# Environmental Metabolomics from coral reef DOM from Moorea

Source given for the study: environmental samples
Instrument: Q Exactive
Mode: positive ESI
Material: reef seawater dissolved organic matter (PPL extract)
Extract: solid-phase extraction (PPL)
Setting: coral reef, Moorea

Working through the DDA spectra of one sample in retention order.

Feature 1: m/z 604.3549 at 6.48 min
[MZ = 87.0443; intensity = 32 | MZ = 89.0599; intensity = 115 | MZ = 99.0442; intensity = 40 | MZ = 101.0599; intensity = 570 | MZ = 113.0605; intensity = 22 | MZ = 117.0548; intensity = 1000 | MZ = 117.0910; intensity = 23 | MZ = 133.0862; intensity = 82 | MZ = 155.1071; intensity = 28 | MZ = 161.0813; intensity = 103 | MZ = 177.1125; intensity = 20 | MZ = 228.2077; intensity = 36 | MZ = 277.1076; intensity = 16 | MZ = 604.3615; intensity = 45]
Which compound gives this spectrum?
Likely formula C26H50O14 ([M+NH4]+, ion C26H54NO14+).
Structure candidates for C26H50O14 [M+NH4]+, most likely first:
- COC(=O)CCOCCOCCOCCOCCOCCOCCOCCOCCOCCOCCC(=O)OC, p=12%
- CCOC(=O)CCOCCOCCOCCOCCOCCOCCOCCOCCOCCOCC(=O)OC, p=9%
- COC(=O)COCCOCCOCCOCCOCCOCCOCCOCCOCCOCCOCC1CO1 (in silico), p=3%
- none of these, p=76%
Fragment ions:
- 89.0599 = C4H9O2+
- 99.0442 = C5H7O2+
- 101.0599 = C5H9O2+
- 117.0548 = C5H9O3+
- 133.0862 = C6H13O3+
- 161.0813 = C7H13O4+
- 604.3615 = C26H54NO14+ precursor

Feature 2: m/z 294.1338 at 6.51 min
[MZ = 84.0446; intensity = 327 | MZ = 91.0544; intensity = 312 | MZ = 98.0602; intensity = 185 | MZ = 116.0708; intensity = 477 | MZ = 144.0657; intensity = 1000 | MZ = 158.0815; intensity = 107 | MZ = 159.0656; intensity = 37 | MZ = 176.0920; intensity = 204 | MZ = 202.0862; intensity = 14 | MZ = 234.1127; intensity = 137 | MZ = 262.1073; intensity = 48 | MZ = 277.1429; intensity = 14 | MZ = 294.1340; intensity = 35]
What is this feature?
Ion formula C15H20NO5+; adduct and structure open. Class: Carboxylic acids and derivatives.
Fragment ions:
- 84.0446 = C4H6NO+
- 91.0544 = C7H7+
- 98.0602 = C5H8NO+
- 116.0708 = C5H10NO2+
- 144.0657 = C6H10NO3+
- 158.0815 = C7H12NO3+
- 176.0920 = C7H14NO4+
- 234.1127 = C13H16NO3+ (loss of C2H4O2)
- 262.1073 = C14H16NO4+ (loss of CH4O)
- 294.1340 = C15H20NO5+ precursor

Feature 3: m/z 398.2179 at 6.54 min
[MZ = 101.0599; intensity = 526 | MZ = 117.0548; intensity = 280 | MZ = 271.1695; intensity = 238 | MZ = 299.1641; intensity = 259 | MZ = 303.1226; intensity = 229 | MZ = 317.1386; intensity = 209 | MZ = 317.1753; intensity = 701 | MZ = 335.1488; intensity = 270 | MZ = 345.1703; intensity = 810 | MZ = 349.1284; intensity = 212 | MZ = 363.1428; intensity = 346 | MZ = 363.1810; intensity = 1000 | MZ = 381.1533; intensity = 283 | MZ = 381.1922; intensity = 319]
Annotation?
Likely formula C20H28O7 ([M+NH4]+, ion C20H32NO7+).
Fragment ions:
- 101.0599 = C5H9O2+
- 117.0548 = C5H9O3+
- 271.1695 = C18H23O2+
- 299.1641 = C19H23O3+ (loss of CH9NO4)
- 303.1226 = C17H19O5+ (loss of C3H13NO2)
- 317.1386 = C18H21O5+ (loss of C2H11NO2)
- 317.1753 = C19H25O4+ (loss of CH7NO3)
- 335.1488 = C18H23O6+ (loss of C2H9NO)
- 345.1703 = C20H25O5+ (loss of 2 H2O + NH3)
- 363.1810 = C20H27O6+ (loss of H2O + NH3)
- 381.1922 = C20H29O7+ (loss of NH3)

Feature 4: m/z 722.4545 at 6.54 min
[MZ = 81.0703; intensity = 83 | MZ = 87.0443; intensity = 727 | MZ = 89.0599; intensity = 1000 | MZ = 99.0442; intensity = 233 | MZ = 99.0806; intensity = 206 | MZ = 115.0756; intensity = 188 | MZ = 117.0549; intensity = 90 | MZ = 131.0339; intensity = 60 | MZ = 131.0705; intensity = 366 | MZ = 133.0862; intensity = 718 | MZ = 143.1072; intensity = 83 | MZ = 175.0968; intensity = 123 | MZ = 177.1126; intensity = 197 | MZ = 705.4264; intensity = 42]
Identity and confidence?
Likely formula C32H64O16 ([M+NH4]+, ion C32H68NO16+).
Fragment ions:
- 81.0703 = C6H9+
- 87.0443 = C4H7O2+
- 89.0599 = C4H9O2+
- 99.0442 = C5H7O2+
- 99.0806 = C6H11O+
- 115.0756 = C6H11O2+
- 117.0549 = C5H9O3+
- 131.0339 = C5H7O4+
- 131.0705 = C6H11O3+
- 133.0862 = C6H13O3+
- 143.1072 = C8H15O2+
- 175.0968 = C8H15O4+
- 177.1126 = C8H17O4+
- 705.4264 = C32H65O16+ (loss of NH3)

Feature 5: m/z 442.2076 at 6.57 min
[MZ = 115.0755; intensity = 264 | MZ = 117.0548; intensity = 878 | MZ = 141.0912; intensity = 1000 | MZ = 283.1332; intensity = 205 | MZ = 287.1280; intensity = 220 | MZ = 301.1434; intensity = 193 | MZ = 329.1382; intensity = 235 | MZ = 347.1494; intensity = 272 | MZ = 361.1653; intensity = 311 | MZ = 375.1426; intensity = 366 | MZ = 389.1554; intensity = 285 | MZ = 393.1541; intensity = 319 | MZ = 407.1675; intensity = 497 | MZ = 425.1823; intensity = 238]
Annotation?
Likely formula C21H28O9 ([M+NH4]+, ion C21H32NO9+).
Fragment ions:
- 115.0755 = C6H11O2+
- 117.0548 = C5H9O3+
- 141.0912 = C8H13O2+
- 283.1332 = C18H19O3+
- 301.1434 = C18H21O4+
- 329.1382 = C19H21O5+
- 347.1494 = C19H23O6+ (loss of C2H9NO3)
- 361.1653 = C20H25O6+ (loss of CH7NO3)
- 393.1541 = C20H25O8+ (loss of CH7NO)
- 425.1823 = C21H29O9+ (loss of NH3)

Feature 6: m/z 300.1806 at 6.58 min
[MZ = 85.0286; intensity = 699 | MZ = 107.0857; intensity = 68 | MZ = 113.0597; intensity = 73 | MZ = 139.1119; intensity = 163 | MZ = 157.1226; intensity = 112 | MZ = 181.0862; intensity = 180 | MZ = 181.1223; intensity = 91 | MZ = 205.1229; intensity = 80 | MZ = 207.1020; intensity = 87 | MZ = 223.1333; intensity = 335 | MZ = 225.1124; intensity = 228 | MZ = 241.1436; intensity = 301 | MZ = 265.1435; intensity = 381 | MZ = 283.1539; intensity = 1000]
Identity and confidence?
Likely formula C15H22O5 ([M+NH4]+, ion C15H26NO5+).
Fragment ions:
- 85.0286 = C4H5O2+
- 107.0857 = C8H11+
- 113.0597 = C6H9O2+
- 139.1119 = C9H15O+
- 157.1226 = C9H17O2+
- 181.0862 = C10H13O3+
- 181.1223 = C11H17O2+
- 205.1229 = C13H17O2+ (loss of C2H9NO3)
- 207.1020 = C12H15O3+ (loss of C3H11NO2)
- 223.1333 = C13H19O3+ (loss of C2H7NO2)
- 225.1124 = C12H17O4+ (loss of C3H9NO)
- 241.1436 = C13H21O4+ (loss of C2H5NO)
- 265.1435 = C15H21O4+ (loss of H2O + NH3)
- 283.1539 = C15H23O5+ (loss of NH3)

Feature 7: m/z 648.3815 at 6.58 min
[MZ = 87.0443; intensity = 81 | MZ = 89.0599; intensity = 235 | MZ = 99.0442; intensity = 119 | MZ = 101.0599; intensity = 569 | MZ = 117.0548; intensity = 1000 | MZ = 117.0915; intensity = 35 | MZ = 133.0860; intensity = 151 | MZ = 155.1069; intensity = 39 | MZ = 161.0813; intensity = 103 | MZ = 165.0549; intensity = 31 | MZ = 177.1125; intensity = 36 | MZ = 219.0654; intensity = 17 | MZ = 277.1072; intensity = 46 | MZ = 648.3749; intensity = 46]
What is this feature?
Likely formula C28H54O15 ([M+NH4]+, ion C28H58NO15+). Class: Carboxylic acids and derivatives.
Structure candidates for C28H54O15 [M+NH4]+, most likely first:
- CCOC(=O)CCOCCOCCOCCOCCOCCOCCOCCOCCOCCOCCOCC(=O)OC, p=11%
- COC(=O)CCOCCOCCOCCOCCOCCOCCOCCOCCOCCOCCOCCC(=O)OC, p=7%
- COC(=O)COCCOCCOCCOCCOCCOCCOCCOCCOCCOCCOCCOCC1CO1 (in silico), p=6%
- CCOC(=O)CCOCCOCCOCCOCCOCCOCCOCCOCCOCCOCCOCCC(=O)O, p=4%
- none of these, p=72%
Fragment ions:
- 87.0443 = C4H7O2+
- 89.0599 = C4H9O2+
- 99.0442 = C5H7O2+
- 101.0599 = C5H9O2+
- 117.0548 = C5H9O3+
- 133.0860 = C6H13O3+
- 161.0813 = C7H13O4+
- 277.1072 = C15H17O5+
- 648.3749 = C28H58NO15+ precursor

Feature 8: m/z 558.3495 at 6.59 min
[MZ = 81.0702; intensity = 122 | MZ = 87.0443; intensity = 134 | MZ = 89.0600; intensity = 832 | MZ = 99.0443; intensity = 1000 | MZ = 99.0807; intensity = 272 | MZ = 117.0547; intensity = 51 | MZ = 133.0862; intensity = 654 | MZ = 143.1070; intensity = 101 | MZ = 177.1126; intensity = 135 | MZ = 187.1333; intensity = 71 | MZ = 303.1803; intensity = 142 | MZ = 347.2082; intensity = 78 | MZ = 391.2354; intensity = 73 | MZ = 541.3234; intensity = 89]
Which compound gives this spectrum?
Likely formula C25H48O12 ([M+NH4]+, ion C25H52NO12+).
Fragment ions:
- 81.0702 = C6H9+
- 87.0443 = C4H7O2+
- 89.0600 = C4H9O2+
- 99.0443 = C5H7O2+
- 99.0807 = C6H11O+
- 117.0547 = C5H9O3+
- 133.0862 = C6H13O3+
- 143.1070 = C8H15O2+
- 177.1126 = C8H17O4+
- 187.1333 = C10H19O3+
- 303.1803 = C15H27O6+
- 541.3234 = C25H49O12+ (loss of NH3)

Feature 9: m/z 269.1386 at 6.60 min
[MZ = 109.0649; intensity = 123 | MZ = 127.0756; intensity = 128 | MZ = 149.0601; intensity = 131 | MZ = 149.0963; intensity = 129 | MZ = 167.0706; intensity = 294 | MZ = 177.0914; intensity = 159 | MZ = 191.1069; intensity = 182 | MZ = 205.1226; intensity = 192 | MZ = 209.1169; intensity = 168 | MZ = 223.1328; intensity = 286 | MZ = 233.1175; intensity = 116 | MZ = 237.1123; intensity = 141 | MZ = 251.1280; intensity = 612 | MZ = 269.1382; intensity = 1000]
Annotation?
Ion formula C14H21O5+; adduct and structure open.
Fragment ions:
- 109.0649 = C7H9O+
- 127.0756 = C7H11O2+
- 149.0601 = C9H9O2+
- 149.0963 = C10H13O+
- 167.0706 = C9H11O3+
- 177.0914 = C11H13O2+ (loss of C3H8O3)
- 191.1069 = C12H15O2+ (loss of C2H6O3)
- 205.1226 = C13H17O2+ (loss of CH2O2 + H2O)
- 209.1169 = C12H17O3+ (loss of C2H4O2)
- 223.1328 = C13H19O3+ (loss of CH2O2)
- 233.1175 = C14H17O3+ (loss of 2 H2O)
- 237.1123 = C13H17O4+ (loss of CH4O)
- 251.1280 = C14H19O4+ (loss of H2O)
- 269.1382 = C14H21O5+ precursor

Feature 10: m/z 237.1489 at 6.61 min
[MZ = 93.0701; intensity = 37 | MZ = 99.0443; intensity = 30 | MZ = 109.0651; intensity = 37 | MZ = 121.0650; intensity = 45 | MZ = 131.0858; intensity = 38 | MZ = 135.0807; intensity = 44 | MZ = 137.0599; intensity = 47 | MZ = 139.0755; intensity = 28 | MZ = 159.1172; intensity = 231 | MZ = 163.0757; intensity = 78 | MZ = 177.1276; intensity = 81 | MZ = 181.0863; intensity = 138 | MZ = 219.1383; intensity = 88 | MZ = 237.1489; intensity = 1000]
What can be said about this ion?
Likely formula C14H20O3 ([M+H]+, ion C14H21O3+).
Fragment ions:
- 93.0701 = C7H9+
- 99.0443 = C5H7O2+
- 109.0651 = C7H9O+
- 121.0650 = C8H9O+
- 131.0858 = C10H11+
- 135.0807 = C9H11O+
- 137.0599 = C8H9O2+
- 139.0755 = C8H11O2+ (loss of C6H10O)
- 159.1172 = C12H15+ (loss of C2H6O3)
- 163.0757 = C10H11O2+ (loss of C4H10O)
- 177.1276 = C12H17O+ (loss of C2H4O2)
- 181.0863 = C10H13O3+ (loss of C4H8)
- 219.1383 = C14H19O2+ (loss of H2O)
- 237.1489 = C14H21O3+ precursor

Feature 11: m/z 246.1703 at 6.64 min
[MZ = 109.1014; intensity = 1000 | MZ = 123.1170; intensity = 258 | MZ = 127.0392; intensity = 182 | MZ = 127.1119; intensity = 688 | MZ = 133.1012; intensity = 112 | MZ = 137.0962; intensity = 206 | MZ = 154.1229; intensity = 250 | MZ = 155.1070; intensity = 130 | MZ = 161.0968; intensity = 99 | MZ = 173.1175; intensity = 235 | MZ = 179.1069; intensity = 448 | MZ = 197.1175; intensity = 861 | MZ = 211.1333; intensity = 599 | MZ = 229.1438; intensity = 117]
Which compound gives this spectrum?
Ion formula C12H24NO4+; adduct and structure open.
Fragment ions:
- 109.1014 = C8H13+
- 123.1170 = C9H15+
- 127.0392 = C6H7O3+
- 127.1119 = C8H15O+
- 133.1012 = C10H13+
- 137.0962 = C9H13O+
- 154.1229 = C9H16NO+ (loss of C3H8O3)
- 155.1070 = C9H15O2+ (loss of C3H9NO2)
- 161.0968 = C11H13O+ (loss of CH11NO3)
- 173.1175 = C9H17O3+ (loss of C3H7NO)
- 179.1069 = C11H15O2+ (loss of CH9NO2)
- 197.1175 = C11H17O3+ (loss of CH7NO)
- 211.1333 = C12H19O3+ (loss of H2O + NH3)
- 229.1438 = C12H21O4+ (loss of NH3)

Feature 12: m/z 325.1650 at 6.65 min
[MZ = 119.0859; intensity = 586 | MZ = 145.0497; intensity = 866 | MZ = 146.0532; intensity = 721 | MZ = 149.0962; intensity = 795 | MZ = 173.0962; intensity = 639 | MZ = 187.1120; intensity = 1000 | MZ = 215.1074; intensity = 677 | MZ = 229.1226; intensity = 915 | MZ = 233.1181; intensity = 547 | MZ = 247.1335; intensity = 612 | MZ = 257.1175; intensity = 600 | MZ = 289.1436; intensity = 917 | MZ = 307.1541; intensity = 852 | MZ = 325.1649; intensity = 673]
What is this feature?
Likely formula C17H24O6 ([M+H]+, ion C17H25O6+).
Fragment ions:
- 119.0859 = C9H11+
- 145.0497 = C6H9O4+
- 149.0962 = C10H13O+
- 173.0962 = C12H13O+
- 187.1120 = C13H15O+
- 215.1074 = C14H15O2+
- 229.1226 = C15H17O2+ (loss of C2H8O4)
- 233.1181 = C14H17O3+ (loss of C3H8O3)
- 247.1335 = C15H19O3+ (loss of C2H6O3)
- 257.1175 = C16H17O3+ (loss of CH8O3)
- 289.1436 = C17H21O4+ (loss of 2 H2O)
- 307.1541 = C17H23O5+ (loss of H2O)
- 325.1649 = C17H25O6+ precursor

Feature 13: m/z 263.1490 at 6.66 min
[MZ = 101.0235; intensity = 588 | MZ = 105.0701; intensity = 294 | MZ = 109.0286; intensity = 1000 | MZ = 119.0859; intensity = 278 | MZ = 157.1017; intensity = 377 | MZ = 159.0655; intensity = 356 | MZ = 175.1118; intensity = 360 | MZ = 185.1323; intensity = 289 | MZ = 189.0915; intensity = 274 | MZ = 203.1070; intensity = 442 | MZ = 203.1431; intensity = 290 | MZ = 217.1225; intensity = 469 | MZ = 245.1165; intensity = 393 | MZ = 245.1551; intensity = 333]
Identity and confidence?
Ion formula C12H23O6+; adduct and structure open. This ion alone may not settle the call.
Fragment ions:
- 101.0235 = C4H5O3+
- 105.0701 = C8H9+
- 109.0286 = C6H5O2+
- 119.0859 = C9H11+
- 159.0655 = C7H11O4+

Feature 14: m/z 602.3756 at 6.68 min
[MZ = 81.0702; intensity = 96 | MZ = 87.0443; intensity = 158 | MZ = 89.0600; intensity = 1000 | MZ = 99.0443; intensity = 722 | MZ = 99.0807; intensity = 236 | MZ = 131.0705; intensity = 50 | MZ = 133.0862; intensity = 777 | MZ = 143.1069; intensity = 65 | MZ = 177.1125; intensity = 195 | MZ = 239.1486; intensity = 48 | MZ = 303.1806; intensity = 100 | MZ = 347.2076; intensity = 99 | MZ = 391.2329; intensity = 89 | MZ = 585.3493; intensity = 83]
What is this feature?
Likely formula C27H52O13 ([M+NH4]+, ion C27H56NO13+).
Fragment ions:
- 81.0702 = C6H9+
- 87.0443 = C4H7O2+
- 89.0600 = C4H9O2+
- 99.0443 = C5H7O2+
- 99.0807 = C6H11O+
- 131.0705 = C6H11O3+
- 133.0862 = C6H13O3+
- 143.1069 = C8H15O2+
- 177.1125 = C8H17O4+
- 239.1486 = C10H23O6+
- 303.1806 = C15H27O6+
- 585.3493 = C27H53O13+ (loss of NH3)

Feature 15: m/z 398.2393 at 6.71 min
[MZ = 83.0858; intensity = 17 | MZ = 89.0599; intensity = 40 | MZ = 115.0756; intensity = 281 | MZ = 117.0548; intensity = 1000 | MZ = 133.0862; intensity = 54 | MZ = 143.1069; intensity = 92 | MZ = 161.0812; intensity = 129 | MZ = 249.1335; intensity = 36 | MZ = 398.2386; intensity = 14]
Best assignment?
Likely formula C17H32O9 ([M+NH4]+, ion C17H36NO9+). Class: Carboxylic acids and derivatives.
Structure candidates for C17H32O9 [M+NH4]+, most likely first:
- C=COCCOCCOCCOCCOCCOCCOCC(=O)OC, p=44%
- C=COCCOCCOCCOCCOCCOCCOCCC(=O)O, p=5%
- CCCC(=O)OCCOCCOCCOCCOCCOCC(=O)OC, p=3%
- none of these, p=48%
Fragment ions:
- 115.0756 = C6H11O2+
- 117.0548 = C5H9O3+
- 133.0862 = C6H13O3+
- 143.1069 = C8H15O2+
- 161.0812 = C7H13O4+
- 398.2386 = C17H36NO9+ precursor

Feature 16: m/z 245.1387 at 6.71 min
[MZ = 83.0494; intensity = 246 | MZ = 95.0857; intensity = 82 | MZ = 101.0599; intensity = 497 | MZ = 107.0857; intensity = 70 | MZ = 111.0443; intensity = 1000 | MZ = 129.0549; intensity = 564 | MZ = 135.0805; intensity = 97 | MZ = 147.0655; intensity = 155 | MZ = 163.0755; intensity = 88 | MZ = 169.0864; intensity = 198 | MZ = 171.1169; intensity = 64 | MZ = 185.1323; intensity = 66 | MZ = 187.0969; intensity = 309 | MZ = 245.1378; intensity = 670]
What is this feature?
Ion formula C12H21O5+; adduct and structure open.
Fragment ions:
- 83.0494 = C5H7O+
- 95.0857 = C7H11+
- 101.0599 = C5H9O2+
- 107.0857 = C8H11+
- 111.0443 = C6H7O2+
- 129.0549 = C6H9O3+
- 135.0805 = C9H11O+
- 147.0655 = C6H11O4+ (loss of C6H10O)
- 163.0755 = C10H11O2+ (loss of C2H10O3)
- 169.0864 = C9H13O3+ (loss of C3H8O2)
- 187.0969 = C9H15O4+ (loss of C3H6O)
- 245.1378 = C12H21O5+ precursor

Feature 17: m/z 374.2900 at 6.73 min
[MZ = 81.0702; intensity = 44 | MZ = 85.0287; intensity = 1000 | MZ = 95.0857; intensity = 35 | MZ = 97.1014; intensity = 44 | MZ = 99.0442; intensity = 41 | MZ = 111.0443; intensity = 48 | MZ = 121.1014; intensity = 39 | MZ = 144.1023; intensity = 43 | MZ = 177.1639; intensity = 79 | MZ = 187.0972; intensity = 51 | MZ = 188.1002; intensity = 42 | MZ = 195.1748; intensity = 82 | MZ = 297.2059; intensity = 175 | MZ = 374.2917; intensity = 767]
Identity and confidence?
Level 3: CAR 13:0;O | C20H39NO5 | [M+H]+.
Fragment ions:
- 81.0702 = C6H9+
- 85.0287 = C4H5O2+
- 97.1014 = C7H13+
- 99.0442 = C5H7O2+
- 111.0443 = C6H7O2+
- 144.1023 = C7H14NO2+
- 177.1639 = C13H21+
- 187.0972 = C9H15O4+
- 195.1748 = C13H23O+
- 297.2059 = C17H29O4+ (loss of C3H11NO)
- 374.2917 = C20H40NO5+ precursor

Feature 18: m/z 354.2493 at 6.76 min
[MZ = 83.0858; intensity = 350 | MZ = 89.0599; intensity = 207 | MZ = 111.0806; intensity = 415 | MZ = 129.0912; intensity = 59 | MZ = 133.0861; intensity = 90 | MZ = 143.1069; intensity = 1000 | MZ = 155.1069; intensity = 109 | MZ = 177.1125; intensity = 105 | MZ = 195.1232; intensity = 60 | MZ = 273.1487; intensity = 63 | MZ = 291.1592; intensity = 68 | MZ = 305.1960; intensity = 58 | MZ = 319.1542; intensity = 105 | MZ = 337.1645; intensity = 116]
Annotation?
Likely formula C16H32O7 ([M+NH4]+, ion C16H36NO7+).
Fragment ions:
- 83.0858 = C6H11+
- 89.0599 = C4H9O2+
- 111.0806 = C7H11O+
- 129.0912 = C7H13O2+
- 133.0861 = C6H13O3+
- 143.1069 = C8H15O2+
- 155.1069 = C9H15O2+
- 177.1125 = C8H17O4+
- 195.1232 = C8H19O5+
- 305.1960 = C15H29O6+ (loss of CH7NO)

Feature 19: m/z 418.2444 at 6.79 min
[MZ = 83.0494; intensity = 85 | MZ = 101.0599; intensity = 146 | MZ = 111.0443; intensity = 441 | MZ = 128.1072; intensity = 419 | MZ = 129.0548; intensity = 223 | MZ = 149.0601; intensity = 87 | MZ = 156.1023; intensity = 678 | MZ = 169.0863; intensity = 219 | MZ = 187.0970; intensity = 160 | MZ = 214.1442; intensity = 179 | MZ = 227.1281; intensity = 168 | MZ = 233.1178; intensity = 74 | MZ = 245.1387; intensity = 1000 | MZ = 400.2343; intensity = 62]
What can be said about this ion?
Ion formula C20H36NO8+; adduct and structure open.
Fragment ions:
- 83.0494 = C5H7O+
- 101.0599 = C5H9O2+
- 111.0443 = C6H7O2+
- 128.1072 = C7H14NO+
- 129.0548 = C6H9O3+
- 149.0601 = C9H9O2+
- 156.1023 = C8H14NO2+
- 169.0863 = C9H13O3+
- 187.0970 = C9H15O4+
- 214.1442 = C11H20NO3+
- 227.1281 = C12H19O4+
- 245.1387 = C12H21O5+
- 400.2343 = C20H34NO7+ (loss of H2O)

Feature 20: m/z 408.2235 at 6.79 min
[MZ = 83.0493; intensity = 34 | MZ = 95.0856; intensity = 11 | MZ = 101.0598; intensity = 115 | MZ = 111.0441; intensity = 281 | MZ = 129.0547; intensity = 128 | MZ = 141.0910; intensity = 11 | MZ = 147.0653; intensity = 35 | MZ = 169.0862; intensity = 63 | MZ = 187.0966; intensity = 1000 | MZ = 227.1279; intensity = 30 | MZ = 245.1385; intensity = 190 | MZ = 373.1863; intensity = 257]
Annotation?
Likely formula C18H30O9 ([M+NH4]+, ion C18H34NO9+). Class: Carboxylic acids and derivatives.
Structure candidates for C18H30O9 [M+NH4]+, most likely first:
- CC(COC(=O)CCCCC(=O)O)OCC(C)OC(=O)CCCCC(=O)O, p=19%
- CC(COCC(C)OC(=O)CCCCC(=O)O)OC(=O)CCCCC(=O)O (in silico), p=8%
- none of these, p=73%
Fragment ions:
- 101.0598 = C5H9O2+
- 111.0441 = C6H7O2+
- 129.0547 = C6H9O3+
- 169.0862 = C9H13O3+
- 187.0966 = C9H15O4+
- 245.1385 = C12H21O5+
- 373.1863 = C18H29O8+ (loss of H2O + NH3)

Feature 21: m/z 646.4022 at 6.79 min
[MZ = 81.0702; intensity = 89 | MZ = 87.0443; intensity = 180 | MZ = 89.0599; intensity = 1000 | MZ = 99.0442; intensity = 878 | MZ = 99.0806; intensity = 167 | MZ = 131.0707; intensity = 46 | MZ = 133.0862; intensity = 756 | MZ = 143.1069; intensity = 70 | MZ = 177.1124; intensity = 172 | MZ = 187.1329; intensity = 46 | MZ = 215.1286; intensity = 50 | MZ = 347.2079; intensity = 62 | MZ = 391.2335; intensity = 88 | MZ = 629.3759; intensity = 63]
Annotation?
Likely formula C29H56O14 ([M+NH4]+, ion C29H60NO14+). Class: Carboxylic acids and derivatives.
Structure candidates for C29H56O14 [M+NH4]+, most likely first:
- C#CCOCCOCCOCCOCCOCCOCCOCCOCCOCCOCCOCCOCCOCCO, p=21%
- none of these, p=79%
Fragment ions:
- 81.0702 = C6H9+
- 87.0443 = C4H7O2+
- 89.0599 = C4H9O2+
- 99.0442 = C5H7O2+
- 99.0806 = C6H11O+
- 131.0707 = C6H11O3+
- 133.0862 = C6H13O3+
- 143.1069 = C8H15O2+
- 177.1124 = C8H17O4+
- 187.1329 = C10H19O3+
- 215.1286 = C11H19O4+
- 347.2079 = C17H31O7+
- 629.3759 = C29H57O14+ (loss of NH3)

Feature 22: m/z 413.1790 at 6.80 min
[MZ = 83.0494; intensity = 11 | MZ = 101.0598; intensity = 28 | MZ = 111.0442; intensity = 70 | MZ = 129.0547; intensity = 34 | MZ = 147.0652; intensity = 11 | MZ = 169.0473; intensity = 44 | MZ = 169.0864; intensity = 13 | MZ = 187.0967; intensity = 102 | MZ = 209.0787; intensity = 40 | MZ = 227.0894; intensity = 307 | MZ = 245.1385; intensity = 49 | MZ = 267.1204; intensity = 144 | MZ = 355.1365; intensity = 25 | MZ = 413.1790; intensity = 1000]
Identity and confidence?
Likely formula C18H30O9 ([M+Na]+, ion C18H30NaO9+).
Fragment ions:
- 101.0598 = C5H9O2+
- 111.0442 = C6H7O2+
- 129.0547 = C6H9O3+
- 169.0473 = C6H10NaO4+
- 169.0864 = C9H13O3+
- 187.0967 = C9H15O4+
- 209.0787 = C9H14NaO4+
- 227.0894 = C9H16NaO5+
- 245.1385 = C12H21O5+
- 267.1204 = C12H20NaO5+
- 355.1365 = C15H24NaO8+ (loss of C3H6O)
- 413.1790 = C18H30NaO9+ precursor

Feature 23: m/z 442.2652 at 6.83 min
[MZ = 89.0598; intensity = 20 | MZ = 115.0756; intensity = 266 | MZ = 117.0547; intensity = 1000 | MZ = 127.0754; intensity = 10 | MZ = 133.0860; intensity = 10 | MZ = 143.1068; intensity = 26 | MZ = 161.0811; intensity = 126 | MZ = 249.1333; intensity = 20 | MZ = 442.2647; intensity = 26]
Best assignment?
Likely formula C19H36O10 ([M+NH4]+, ion C19H40NO10+). Class: Carboxylic acids and derivatives.
Structure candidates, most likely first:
- C=COCCOCCOCCOCCOCCOCCOCCOCC(=O)OC as [M+NH4]+, p=46%
- NCCOCCOCCOCCOCCOCCOCCOCCOCCC(=O)O as [M+H]+, p=6%
- C=COCCOCCOCCOCCOCCOCCOCCOCCC(=O)O as [M+NH4]+, p=4%
- COC(=O)COCCOCCOCCOCCOCCOCCOCCOCCN as [M+H]+, p=4%
- COC(=O)COCCOCCOCCOCCOCCOCC(=O)OC(C)(C)C as [M+NH4]+, p=3%
- none of these, p=37%
Fragment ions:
- 115.0756 = C6H11O2+
- 117.0547 = C5H9O3+
- 161.0811 = C7H13O4+
- 442.2647 = C19H40NO10+ precursor

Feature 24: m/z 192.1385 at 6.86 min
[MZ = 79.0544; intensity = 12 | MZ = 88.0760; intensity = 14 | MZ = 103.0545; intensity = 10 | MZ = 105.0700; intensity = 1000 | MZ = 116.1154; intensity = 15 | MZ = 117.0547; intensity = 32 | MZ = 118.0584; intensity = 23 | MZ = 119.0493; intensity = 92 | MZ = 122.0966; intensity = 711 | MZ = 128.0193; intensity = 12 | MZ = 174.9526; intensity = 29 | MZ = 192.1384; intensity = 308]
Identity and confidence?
Likely formula C12H17NO ([M+H]+, ion C12H18NO+).
Structure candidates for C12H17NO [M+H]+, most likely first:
- N-Phenethylisobutyramide, CC(C)C(=O)NCCc1ccccc1, p=17%
- C4 0 N-Acyl 2-phenylethylamine, CCCC(=O)NCCc1ccccc1, p=7%
- none of these, p=76%
Fragment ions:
- 105.0700 = C8H9+ (loss of C4H9NO)
- 119.0493 = C8H7O+ (loss of C4H11N)
- 122.0966 = C8H12N+ (loss of C4H6O)
- 192.1384 = C12H18NO+ precursor

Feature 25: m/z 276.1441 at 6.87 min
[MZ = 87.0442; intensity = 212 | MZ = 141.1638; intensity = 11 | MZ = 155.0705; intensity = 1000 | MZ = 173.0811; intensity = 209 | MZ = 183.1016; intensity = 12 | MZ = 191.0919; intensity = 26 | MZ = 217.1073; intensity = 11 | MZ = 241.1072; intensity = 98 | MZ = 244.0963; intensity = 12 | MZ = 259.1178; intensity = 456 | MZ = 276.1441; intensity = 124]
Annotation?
Ion formula C12H22NO6+; adduct and structure open.
Fragment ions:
- 87.0442 = C4H7O2+
- 155.0705 = C8H11O3+
- 173.0811 = C8H13O4+
- 241.1072 = C12H17O5+ (loss of H2O + NH3)
- 259.1178 = C12H19O6+ (loss of NH3)
- 276.1441 = C12H22NO6+ precursor

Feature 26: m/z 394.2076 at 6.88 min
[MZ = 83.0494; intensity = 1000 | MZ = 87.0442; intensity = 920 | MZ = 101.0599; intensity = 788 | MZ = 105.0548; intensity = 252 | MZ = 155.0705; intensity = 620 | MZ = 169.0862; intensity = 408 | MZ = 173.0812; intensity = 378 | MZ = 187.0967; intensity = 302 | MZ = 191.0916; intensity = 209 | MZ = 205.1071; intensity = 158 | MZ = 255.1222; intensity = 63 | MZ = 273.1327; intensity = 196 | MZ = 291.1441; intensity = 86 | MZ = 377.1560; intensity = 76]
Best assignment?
Likely formula C17H28O9 ([M+NH4]+, ion C17H32NO9+). Class: Carboxylic acids and derivatives.
Structure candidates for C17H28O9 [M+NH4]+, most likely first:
- CCC(O)CC(=O)OC(C)CC(=O)OC(C)CC(=O)OC(C)CC(=O)O (in silico), p=9%
- COC(=O)CC(C)OC(=O)CC(C)OC(=O)CC(C)OC(=O)CC(C)O (in silico), p=3%
- none of these, p=88%
Fragment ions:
- 83.0494 = C5H7O+
- 87.0442 = C4H7O2+
- 101.0599 = C5H9O2+
- 105.0548 = C4H9O3+
- 155.0705 = C8H11O3+
- 169.0862 = C9H13O3+
- 173.0812 = C8H13O4+
- 187.0967 = C9H15O4+
- 191.0916 = C8H15O5+
- 205.1071 = C9H17O5+
- 273.1327 = C13H21O6+
- 291.1441 = C13H23O7+

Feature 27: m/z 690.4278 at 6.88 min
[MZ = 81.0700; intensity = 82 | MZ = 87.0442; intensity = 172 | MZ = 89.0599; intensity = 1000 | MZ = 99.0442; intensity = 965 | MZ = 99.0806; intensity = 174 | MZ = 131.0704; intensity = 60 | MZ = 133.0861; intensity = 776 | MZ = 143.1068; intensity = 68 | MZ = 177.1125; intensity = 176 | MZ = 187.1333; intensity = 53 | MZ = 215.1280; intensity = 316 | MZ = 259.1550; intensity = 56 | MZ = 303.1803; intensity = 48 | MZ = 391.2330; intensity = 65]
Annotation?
Likely formula C31H60O15 ([M+NH4]+, ion C31H64NO15+).
Structure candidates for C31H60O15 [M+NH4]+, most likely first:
- C#CCOCCOCCOCCOCCOCCOCCOCCOCCOCCOCCOCCOCCOCCOCCO, p=19%
- C=CC(=O)OCCOCCOCCOCCOCCOCCOCCOCCOCCOCCOCCOCCOCCOCC, p=6%
- none of these, p=75%
Fragment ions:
- 81.0700 = C6H9+
- 87.0442 = C4H7O2+
- 89.0599 = C4H9O2+
- 99.0442 = C5H7O2+
- 99.0806 = C6H11O+
- 131.0704 = C6H11O3+
- 133.0861 = C6H13O3+
- 143.1068 = C8H15O2+
- 177.1125 = C8H17O4+
- 187.1333 = C10H19O3+
- 215.1280 = C11H19O4+
- 259.1550 = C13H23O5+
- 303.1803 = C15H27O6+

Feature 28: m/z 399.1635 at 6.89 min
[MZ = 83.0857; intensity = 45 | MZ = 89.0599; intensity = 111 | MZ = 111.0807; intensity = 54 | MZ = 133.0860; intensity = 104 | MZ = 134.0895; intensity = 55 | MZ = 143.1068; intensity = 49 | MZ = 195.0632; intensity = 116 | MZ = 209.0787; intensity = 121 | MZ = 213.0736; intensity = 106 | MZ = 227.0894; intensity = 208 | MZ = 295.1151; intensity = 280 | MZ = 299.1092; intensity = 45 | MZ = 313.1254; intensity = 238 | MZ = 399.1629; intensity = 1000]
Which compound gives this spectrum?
Likely formula C17H28O9 ([M+Na]+, ion C17H28NaO9+). Class: Carboxylic acids and derivatives.
Structure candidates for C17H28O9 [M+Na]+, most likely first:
- COC(=O)CC(C)OC(=O)CC(C)OC(=O)CC(C)OC(=O)CC(C)O (in silico), p=10%
- none of these, p=90%
Fragment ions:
- 83.0857 = C6H11+
- 89.0599 = C4H9O2+
- 111.0807 = C7H11O+
- 133.0860 = C6H13O3+
- 143.1068 = C8H15O2+
- 195.0632 = C8H12NaO4+
- 209.0787 = C9H14NaO4+
- 213.0736 = C8H14NaO5+
- 227.0894 = C9H16NaO5+
- 295.1151 = C13H20NaO6+
- 313.1254 = C13H22NaO7+ (loss of C4H6O2)
- 399.1629 = C17H28NaO9+ precursor

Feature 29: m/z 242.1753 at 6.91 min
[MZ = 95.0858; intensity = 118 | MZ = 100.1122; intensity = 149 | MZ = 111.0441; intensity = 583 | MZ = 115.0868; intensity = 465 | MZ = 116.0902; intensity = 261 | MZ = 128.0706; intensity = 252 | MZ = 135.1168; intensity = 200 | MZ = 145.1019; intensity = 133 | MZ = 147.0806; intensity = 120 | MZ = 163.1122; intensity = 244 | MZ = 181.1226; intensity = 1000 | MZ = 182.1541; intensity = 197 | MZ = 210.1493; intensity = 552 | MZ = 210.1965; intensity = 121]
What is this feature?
Ion formula C13H24NO3+; adduct and structure open.
Fragment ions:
- 95.0858 = C7H11+
- 100.1122 = C6H14N+
- 111.0441 = C6H7O2+
- 128.0706 = C6H10NO2+
- 135.1168 = C10H15+
- 145.1019 = C11H13+ (loss of C2H11NO3)
- 147.0806 = C10H11O+ (loss of C3H13NO2)
- 163.1122 = C11H15O+ (loss of C2H9NO2)
- 181.1226 = C11H17O2+ (loss of C2H7NO)
- 182.1541 = C11H20NO+ (loss of C2H4O2)
- 210.1493 = C12H20NO2+ (loss of CH4O)

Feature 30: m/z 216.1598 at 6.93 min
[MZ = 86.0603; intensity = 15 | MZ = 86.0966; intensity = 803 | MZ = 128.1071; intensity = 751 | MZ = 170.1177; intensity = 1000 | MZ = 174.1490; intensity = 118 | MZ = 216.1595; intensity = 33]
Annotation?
Best structure, with high confidence: Ethyl 3-(N-butylacetamido)propionate, CCCCN(CCC(=O)OCC)C(C)=O (C11H21NO3, [M+H]+).
Structure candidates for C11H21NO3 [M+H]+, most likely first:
- Ethyl 3-(N-butylacetamido)propionate, CCCCN(CCC(=O)OCC)C(C)=O, p=96%
- none of these, p=4%
Fragment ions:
- 86.0966 = C5H12N+
- 128.1071 = C7H14NO+ (piece *CN(CCCC)C(C)=O)
- 170.1177 = C9H16NO2+ (loss of C2H6O)
- 174.1490 = C9H20NO2+ (loss of C2H2O)
- 216.1595 = C11H22NO3+ precursor
